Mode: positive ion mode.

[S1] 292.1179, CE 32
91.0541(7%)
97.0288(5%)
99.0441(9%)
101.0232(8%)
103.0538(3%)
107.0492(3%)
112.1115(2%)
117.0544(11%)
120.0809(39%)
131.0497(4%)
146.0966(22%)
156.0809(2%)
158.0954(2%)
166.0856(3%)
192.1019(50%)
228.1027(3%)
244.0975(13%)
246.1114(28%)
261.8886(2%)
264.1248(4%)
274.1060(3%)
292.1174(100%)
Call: Ion formula C15H18NO5+; adduct and structure open. Observed at 3.6 min.
Assigned peaks: 292.1174 C15H18NO5+ precursor; 244.0975 C14H14NO3+; 228.1027 C14H14NO2+; 192.1019 C11H14NO2+; 166.0856 C9H12NO2+; 156.0809 C11H10N+; 146.0966 C10H12N+; 131.0497 C9H7O+; 120.0809 C8H10N+; 117.0544 C5H9O3+; 112.1115 C7H14N+; 107.0492 C7H7O+; 103.0538 C8H7+; 101.0232 C4H5O3+; 99.0441 C5H7O2+; 97.0288 C5H5O2+; 91.0541 C7H7+

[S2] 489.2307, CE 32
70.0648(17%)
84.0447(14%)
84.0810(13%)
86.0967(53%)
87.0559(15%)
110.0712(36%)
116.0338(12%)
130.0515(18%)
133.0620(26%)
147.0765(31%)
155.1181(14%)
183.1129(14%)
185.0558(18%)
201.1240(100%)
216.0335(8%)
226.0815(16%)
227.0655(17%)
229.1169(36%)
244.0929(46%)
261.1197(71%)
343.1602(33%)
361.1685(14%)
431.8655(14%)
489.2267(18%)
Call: Ion C19H33N6O9+, likely [M+H]+ of C19H32N6O9; structure open. Class: Polypeptides. Observed at 3.7 min.
Assigned peaks: 489.2267 C19H33N6O9+ precursor; 361.1685 C9H25N6O9+; 261.1197 C9H17N4O5+; 244.0929 C9H14N3O5+; 229.1169 C8H15N5O3+•; 226.0815 C7H10N6O3+•; 201.1240 C9H17N2O3+; 185.0558 C7H9N2O4+; 183.1129 C9H15N2O2+; 155.1181 C8H15N2O+; 147.0765 C5H11N2O3+; 116.0338 C4H6NO3+; 110.0712 C5H8N3+; 87.0559 C3H7N2O+; 86.0967 C5H12N+; 84.0810 C5H10N+; 84.0447 C4H6NO+; 70.0648 C4H8N+

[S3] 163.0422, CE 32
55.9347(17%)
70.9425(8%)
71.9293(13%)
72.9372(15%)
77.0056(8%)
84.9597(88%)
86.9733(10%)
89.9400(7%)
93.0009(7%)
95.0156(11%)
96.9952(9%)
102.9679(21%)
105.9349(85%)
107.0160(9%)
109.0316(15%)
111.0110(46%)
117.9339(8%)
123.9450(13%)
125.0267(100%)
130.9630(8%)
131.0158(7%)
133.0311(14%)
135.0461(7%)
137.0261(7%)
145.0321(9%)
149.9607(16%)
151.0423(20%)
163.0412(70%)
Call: Not annotated. Observed at 3.8 min.

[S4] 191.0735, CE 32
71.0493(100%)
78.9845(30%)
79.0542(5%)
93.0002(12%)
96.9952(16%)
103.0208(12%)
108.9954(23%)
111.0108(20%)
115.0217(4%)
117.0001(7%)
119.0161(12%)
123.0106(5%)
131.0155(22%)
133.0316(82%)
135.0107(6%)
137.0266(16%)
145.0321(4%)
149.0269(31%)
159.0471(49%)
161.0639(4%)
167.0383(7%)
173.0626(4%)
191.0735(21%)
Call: Level 4: C8H15O3S+. Observed at 3.8 min.
Assigned peaks: 191.0735 C8H15O3S+ precursor; 173.0626 C8H13O2S+; 161.0639 C7H13O2S+; 159.0471 C7H11O2S+; 149.0269 C5H9O3S+; 145.0321 C6H9O2S+; 137.0266 C4H9O3S+; 135.0107 C4H7O3S+; 133.0316 C5H9O2S+; 131.0155 C5H7O2S+; 123.0106 C3H7O3S+; 119.0161 C4H7O2S+; 117.0001 C4H5O2S+; 115.0217 C5H7OS+; 111.0108 C2H7O3S+; 108.9954 C2H5O3S+; 103.0208 C4H7OS+; 96.9952 CH5O3S+; 93.0002 C2H5O2S+; 79.0542 C6H7+; 78.9845 CH3O2S+; 71.0493 C4H7O+

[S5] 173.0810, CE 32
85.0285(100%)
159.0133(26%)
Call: Ion formula C8H13O4+; adduct and structure open. May be an in-source fragment. Observed at 3.7 min.
Assigned peaks: 85.0285 C4H5O2+

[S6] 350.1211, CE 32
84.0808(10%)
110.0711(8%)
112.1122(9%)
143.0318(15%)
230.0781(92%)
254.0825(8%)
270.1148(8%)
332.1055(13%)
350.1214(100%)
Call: Ion C15H21NNaO7+, likely [M+Na]+ of C15H21NO7; structure open. Class: Carboxylic acids and derivatives. Observed at 3.6 min.
Assigned peaks: 350.1214 C15H21NNaO7+ precursor; 230.0781 C11H13NNaO3+; 143.0318 C4H8NaO4+; 112.1122 C7H14N+; 84.0808 C5H10N+
Ranked candidates for C15H21NO7 [M+Na]+: 0.19 O=CC(NC(Cc1ccccc1)C(=O)O)C(O)C(O)C(O)CO; 0.81 not listed

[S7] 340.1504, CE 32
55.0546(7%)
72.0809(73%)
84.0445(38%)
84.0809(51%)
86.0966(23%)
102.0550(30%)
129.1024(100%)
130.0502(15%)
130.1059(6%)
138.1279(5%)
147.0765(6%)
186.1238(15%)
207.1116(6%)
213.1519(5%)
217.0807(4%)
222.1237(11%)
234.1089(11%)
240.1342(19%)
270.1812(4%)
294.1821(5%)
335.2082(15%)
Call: Ion C15H22N3O6+, likely [M+H]+ of C15H21N3O6; structure open. Class: Polypeptides. Observed at 3.7 min.
Assigned peaks: 240.1342 C11H18N3O3+; 234.1089 C8H16N3O5+; 222.1237 C11H16N3O2+; 186.1238 C8H16N3O2+; 147.0765 C5H11N2O3+; 138.1279 C9H16N+; 130.0502 C5H8NO3+; 129.1024 C6H13N2O+; 102.0550 C4H8NO2+; 86.0966 C5H12N+; 84.0809 C5H10N+; 84.0445 C4H6NO+; 72.0809 C4H10N+; 55.0546 C4H7+
Ranked candidates for C15H21N3O6 [M+H]+: 0.10 Ser-Phe-Ser, NC(CO)C(=O)NC(Cc1ccccc1)C(=O)NC(CO)C(=O)O; 0.04 Phe-Ser-Ser, NC(Cc1ccccc1)C(=O)NC(CO)C(=O)NC(CO)C(=O)O; 0.86 not listed

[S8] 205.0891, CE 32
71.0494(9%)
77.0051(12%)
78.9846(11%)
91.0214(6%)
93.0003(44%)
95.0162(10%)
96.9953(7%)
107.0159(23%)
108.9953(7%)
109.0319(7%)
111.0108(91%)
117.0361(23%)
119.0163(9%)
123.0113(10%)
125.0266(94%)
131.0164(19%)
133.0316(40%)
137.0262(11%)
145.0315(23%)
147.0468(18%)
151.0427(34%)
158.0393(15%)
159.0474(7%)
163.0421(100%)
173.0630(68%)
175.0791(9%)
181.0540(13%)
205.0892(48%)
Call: Level 4: C9H17O3S+. Observed at 3.8 min.
Assigned peaks: 205.0892 C9H17O3S+ precursor; 175.0791 C8H15O2S+; 173.0630 C8H13O2S+; 163.0421 C6H11O3S+; 159.0474 C7H11O2S+; 151.0427 C5H11O3S+; 147.0468 C6H11O2S+; 145.0315 C6H9O2S+; 137.0262 C4H9O3S+; 133.0316 C5H9O2S+; 131.0164 C5H7O2S+; 125.0266 C3H9O3S+; 123.0113 C3H7O3S+; 119.0163 C4H7O2S+; 117.0361 C5H9OS+; 111.0108 C2H7O3S+; 109.0319 C3H9O2S+; 108.9953 C2H5O3S+; 107.0159 C3H7O2S+; 96.9953 CH5O3S+; 95.0162 C2H7O2S+; 93.0003 C2H5O2S+; 91.0214 C3H7OS+; 78.9846 CH3O2S+; 77.0051 C2H5OS+; 71.0494 C4H7O+

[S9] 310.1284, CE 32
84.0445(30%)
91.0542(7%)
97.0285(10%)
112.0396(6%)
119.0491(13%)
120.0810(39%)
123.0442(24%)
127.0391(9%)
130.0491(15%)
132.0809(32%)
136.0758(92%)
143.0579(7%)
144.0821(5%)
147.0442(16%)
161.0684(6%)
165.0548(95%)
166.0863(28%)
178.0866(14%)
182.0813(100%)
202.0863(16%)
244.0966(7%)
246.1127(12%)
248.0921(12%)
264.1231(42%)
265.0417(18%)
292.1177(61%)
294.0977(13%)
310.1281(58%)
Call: Ion formula C15H20NO6+; adduct and structure open. Class: Carboxylic acids and derivatives. Observed at 3.8 min.
Assigned peaks: 310.1281 C15H20NO6+ precursor; 294.0977 C14H16NO6+; 292.1177 C15H18NO5+; 264.1231 C14H18NO4+; 248.0921 C13H14NO4+; 246.1127 C14H16NO3+; 244.0966 C14H14NO3+; 202.0863 C12H12NO2+; 182.0813 C9H12NO3+; 178.0866 C10H12NO2+; 166.0863 C9H12NO2+; 165.0548 C9H9O3+; 147.0442 C9H7O2+; 136.0758 C8H10NO+; 132.0809 C9H10N+; 130.0491 C5H8NO3+; 127.0391 C6H7O3+; 123.0442 C7H7O2+; 120.0810 C8H10N+; 119.0491 C8H7O+; 112.0396 C5H6NO2+; 97.0285 C5H5O2+; 91.0542 C7H7+; 84.0445 C4H6NO+

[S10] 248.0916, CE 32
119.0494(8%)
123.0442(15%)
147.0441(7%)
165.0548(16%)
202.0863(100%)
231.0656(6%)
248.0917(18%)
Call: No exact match. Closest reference: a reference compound, O=C(O)C(Cc1ccc(O)cc1)Nc1ccc(O)cc1 ([M+H]+ 274.1074), shifted by -26.0157 (-C2H2). Formula C13H13NO4, [M+H]+. Treat the relationship as a lead only. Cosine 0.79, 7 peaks. Observed at 3.8 min.
Assigned peaks: 248.0917 C13H14NO4+ precursor; 202.0863 C12H12NO2+; 165.0548 C9H9O3+; 147.0441 C9H7O2+; 123.0442 C7H7O2+; 119.0494 C8H7O+

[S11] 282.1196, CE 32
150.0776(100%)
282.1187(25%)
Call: Ion formula C11H16N5O4+; adduct and structure open. Class: Purine nucleosides. Observed at 3.9 min.
Assigned peaks: 282.1187 C11H16N5O4+ precursor; 150.0776 C6H8N5+

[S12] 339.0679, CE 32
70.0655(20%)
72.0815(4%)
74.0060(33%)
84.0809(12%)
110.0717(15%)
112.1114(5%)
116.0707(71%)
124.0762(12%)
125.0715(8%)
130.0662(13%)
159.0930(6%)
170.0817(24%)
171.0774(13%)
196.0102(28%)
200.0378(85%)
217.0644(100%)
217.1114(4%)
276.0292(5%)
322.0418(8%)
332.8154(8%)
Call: Ion C11H19N2O6S2+, likely [M+H]+ of C11H18N2O6S2; structure open. Class: Carboxylic acids and derivatives. Observed at 3.6 min.
Assigned peaks: 322.0418 C11H16NO6S2+; 217.0644 C8H13N2O3S+; 200.0378 C8H10NO3S+; 196.0102 C5H10NO3S2+; 171.0774 C7H11N2O3+; 170.0817 C8H12NO3+; 130.0662 C9H8N+; 125.0715 C6H9N2O+; 124.0762 C7H10NO+; 116.0707 C5H10NO2+; 112.1114 C7H14N+; 84.0809 C5H10N+; 74.0060 C2H4NS+; 72.0815 C4H10N+; 70.0655 C4H8N+
Ranked candidates for C11H18N2O6S2 [M+H]+: 0.16 NC(CSSCC(O)C(=O)O)C(=O)N1CCCC1C(=O)O (in silico); 0.84 not listed

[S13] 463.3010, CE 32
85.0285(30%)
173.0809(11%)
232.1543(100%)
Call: Ion formula C22H43N2O8+; adduct and structure open. Observed at 3.8 min.
Assigned peaks: 232.1543 C11H22NO4+; 173.0809 C8H13O4+; 85.0285 C4H5O2+

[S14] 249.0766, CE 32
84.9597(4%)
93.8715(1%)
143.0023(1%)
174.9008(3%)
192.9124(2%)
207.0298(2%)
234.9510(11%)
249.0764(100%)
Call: No annotation. Observed at 3.6 min.

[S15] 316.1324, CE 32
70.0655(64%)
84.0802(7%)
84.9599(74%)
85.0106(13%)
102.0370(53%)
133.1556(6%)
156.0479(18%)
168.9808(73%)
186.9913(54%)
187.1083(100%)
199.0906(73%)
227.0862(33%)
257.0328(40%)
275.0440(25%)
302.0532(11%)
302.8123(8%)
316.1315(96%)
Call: No confident match or formula. Observed at 3.7 min.

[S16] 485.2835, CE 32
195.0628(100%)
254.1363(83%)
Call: Ion formula C22H42N2NaO8+; adduct and structure open. Class: Fatty Acyls. Observed at 3.8 min.
Assigned peaks: 254.1363 C11H21NNaO4+; 195.0628 C8H12NaO4+

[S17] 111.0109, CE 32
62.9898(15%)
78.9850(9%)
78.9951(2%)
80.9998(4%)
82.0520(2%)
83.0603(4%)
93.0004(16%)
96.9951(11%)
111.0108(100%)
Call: Ion C2H7O3S+, likely [M+H]+ of C2H6O3S; structure open. Observed at 3.8 min.
Assigned peaks: 111.0108 C2H7O3S+ precursor; 96.9951 CH5O3S+; 93.0004 C2H5O2S+; 80.9998 CH5O2S+; 78.9850 CH3O2S+; 62.9898 CH3OS+

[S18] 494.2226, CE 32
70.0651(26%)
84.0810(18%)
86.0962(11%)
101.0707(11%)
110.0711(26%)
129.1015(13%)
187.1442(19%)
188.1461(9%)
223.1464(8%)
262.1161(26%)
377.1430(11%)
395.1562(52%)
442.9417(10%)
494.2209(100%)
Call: Ion C20H33N5NaO8+, likely [M+Na]+ of C20H33N5O8; structure open. Observed at 3.9 min.
Assigned peaks: 494.2209 C20H33N5NaO8+ precursor; 395.1562 C17H23N4O7+; 377.1430 C15H22N4NaO6+; 262.1161 C11H17N3NaO3+; 187.1442 C9H19N2O2+; 129.1015 C6H13N2O+; 110.0711 C5H8N3+; 101.0707 C4H9N2O+; 86.0962 C5H12N+; 84.0810 C5H10N+; 70.0651 C4H8N+
Ranked candidates for C20H33N5O8 [M+Na]+: 0.13 CC(C)C(NC(=O)C(CC(=O)O)NC(=O)C(CCCCN)NC(=O)C1CCC(=O)N1)C(=O)O (in silico); 0.87 not listed

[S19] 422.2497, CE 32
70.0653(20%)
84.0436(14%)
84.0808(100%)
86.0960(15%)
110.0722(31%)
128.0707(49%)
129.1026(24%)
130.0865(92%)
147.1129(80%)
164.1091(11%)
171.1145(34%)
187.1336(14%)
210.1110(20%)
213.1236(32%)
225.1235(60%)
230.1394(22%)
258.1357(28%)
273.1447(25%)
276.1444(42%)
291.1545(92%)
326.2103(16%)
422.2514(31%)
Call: Ion C18H36N3O8+, likely [M+H]+ of C18H35N3O8; structure open. Class: Carboxylic acids and derivatives. Observed at 3.9 min.
Assigned peaks: 422.2514 C18H36N3O8+ precursor; 291.1545 C12H23N2O6+; 276.1444 C12H22NO6+; 273.1447 C12H21N2O5+; 258.1357 C15H18N2O2+•; 230.1394 C11H20NO4+; 225.1235 C11H17N2O3+; 213.1236 C10H17N2O3+; 187.1336 C10H19O3+; 147.1129 C6H15N2O2+; 130.0865 C6H12NO2+; 129.1026 C6H13N2O+; 128.0707 C6H10NO2+; 110.0722 C5H8N3+; 86.0960 C5H12N+; 84.0808 C5H10N+; 84.0436 C4H6NO+; 70.0653 C4H8N+

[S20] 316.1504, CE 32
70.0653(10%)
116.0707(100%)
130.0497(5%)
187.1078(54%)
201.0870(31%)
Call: Ion C13H22N3O6+, likely [M+H]+ of C13H21N3O6; structure open. Class: Carboxylic acids and derivatives. Observed at 3.6 min.
Assigned peaks: 201.0870 C8H13N2O4+; 187.1078 C8H15N2O3+; 130.0497 C5H8NO3+; 116.0707 C5H10NO2+; 70.0653 C4H8N+
Ranked candidates for C13H21N3O6 [M+H]+: 0.21 CC(NC(=O)CCC(N)C(=O)O)C(=O)N1CCCC1C(=O)O (in silico); 0.06 Glu-Ala-Pro, CC(NC(=O)C(N)CCC(=O)O)C(=O)N1CCCC1C(=O)O; 0.73 not listed

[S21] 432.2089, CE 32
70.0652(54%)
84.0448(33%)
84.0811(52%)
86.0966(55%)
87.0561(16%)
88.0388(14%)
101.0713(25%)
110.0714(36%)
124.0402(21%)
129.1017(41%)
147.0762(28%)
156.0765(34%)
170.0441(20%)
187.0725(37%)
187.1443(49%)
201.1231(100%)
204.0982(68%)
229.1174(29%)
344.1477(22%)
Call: Ion C17H30N5O8+, likely [M+H]+ of C17H29N5O8; structure open. Class: Polypeptides. Observed at 3.9 min.
Assigned peaks: 229.1174 C8H15N5O3+•; 204.0982 C7H14N3O4+; 201.1231 C9H17N2O3+; 187.1443 C9H19N2O2+; 187.0725 C7H11N2O4+; 170.0441 C7H8NO4+; 156.0765 C6H10N3O2+; 147.0762 C5H11N2O3+; 129.1017 C6H13N2O+; 124.0402 C6H6NO2+; 110.0714 C5H8N3+; 101.0713 C4H9N2O+; 88.0388 C3H6NO2+; 87.0561 C3H7N2O+; 86.0966 C5H12N+; 84.0811 C5H10N+; 84.0448 C4H6NO+; 70.0652 C4H8N+

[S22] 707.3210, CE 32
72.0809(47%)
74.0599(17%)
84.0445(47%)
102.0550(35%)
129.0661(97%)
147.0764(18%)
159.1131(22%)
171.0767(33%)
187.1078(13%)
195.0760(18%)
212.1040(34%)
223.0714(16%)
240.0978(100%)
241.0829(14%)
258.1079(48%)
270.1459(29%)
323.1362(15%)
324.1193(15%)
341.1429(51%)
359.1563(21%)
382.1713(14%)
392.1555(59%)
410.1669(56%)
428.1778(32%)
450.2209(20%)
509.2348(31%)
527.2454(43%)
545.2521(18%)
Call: Ion C27H47N8O14+, likely [M+H]+ of C27H46N8O14; structure open. Class: Polypeptides. Observed at 3.7 min.
Assigned peaks: 545.2521 C17H37N8O12+; 450.2209 C17H32N5O9+; 392.1555 C16H26NO10+; 341.1429 C9H21N6O8+; 324.1193 C14H18N3O6+; 258.1079 C10H16N3O5+; 240.0978 C10H14N3O4+; 223.0714 C10H11N2O4+; 212.1040 C9H14N3O3+; 195.0760 C9H11N2O3+; 187.1078 C8H15N2O3+; 171.0767 C7H11N2O3+; 159.1131 C7H15N2O2+; 147.0764 C5H11N2O3+; 129.0661 C5H9N2O2+; 102.0550 C4H8NO2+; 84.0445 C4H6NO+; 74.0599 C3H8NO+; 72.0809 C4H10N+

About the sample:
Species: Homo sapiens
Instrument: Thermo Q Exactive HF-X Orbitrap
Run details: clinical group: low semen quality; birth outcome: Not-live birth; material: seminal plasma; seminal quality: LSQ; chromatography: Reversed phase; Acquity UPLC HSS T3 C18 (100 x 2.1mm, 1.8um)
Study: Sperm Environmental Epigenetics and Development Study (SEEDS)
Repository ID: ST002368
